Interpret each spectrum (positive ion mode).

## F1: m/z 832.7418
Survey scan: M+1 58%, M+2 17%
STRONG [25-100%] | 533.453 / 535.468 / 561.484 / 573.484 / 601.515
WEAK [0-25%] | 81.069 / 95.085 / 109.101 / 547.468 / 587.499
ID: Peaks explained: 601.515 C39H69O4+, 561.484 C36H65O4+, 535.468 C34H63O4+, 533.453 C34H61O4+. Lipid: TG 49:3 (C52H94O6, [M+NH4]+). tR 14.4 min. Energy setting: 27.

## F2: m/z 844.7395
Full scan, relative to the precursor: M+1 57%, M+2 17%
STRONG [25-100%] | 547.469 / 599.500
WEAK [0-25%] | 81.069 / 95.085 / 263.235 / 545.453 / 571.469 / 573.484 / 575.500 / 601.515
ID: Fragment formulas: 601.515 C39H69O4+, 599.500 C39H67O4+, 575.500 C37H67O4+, 571.469 C37H63O4+, 547.469 C35H63O4+, 95.085 C7H11+. Lipid: TG 50:4 (C53H94O6, [M+NH4]+). tR 14.4 min. Energy setting: 27.

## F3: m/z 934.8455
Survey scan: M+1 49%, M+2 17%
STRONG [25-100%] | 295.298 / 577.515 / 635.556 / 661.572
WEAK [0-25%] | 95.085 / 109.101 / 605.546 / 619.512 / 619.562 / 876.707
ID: Peaks explained: 661.572 C42H77O5+, 577.515 C37H69O4+. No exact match. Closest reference: TG 51:1 ([M+NH4]+ 864.8015), shifted by +70.0419 (+C4H6O). (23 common, 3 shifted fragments) That gives C58H108O7 ([M+NH4]+). The formula is firmer than the structure. tR 14.5 min. Energy setting: 27.

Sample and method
Species: Helicoverpa armigera
MS platform: Thermo Fusion Tribrid Orbitrap
Medium: artificial diet
Treatment: artificial diet (control)
Material: whole larvae
Time: late response (48 h)
Method: positive mode
Sample: sample source: Late
Title: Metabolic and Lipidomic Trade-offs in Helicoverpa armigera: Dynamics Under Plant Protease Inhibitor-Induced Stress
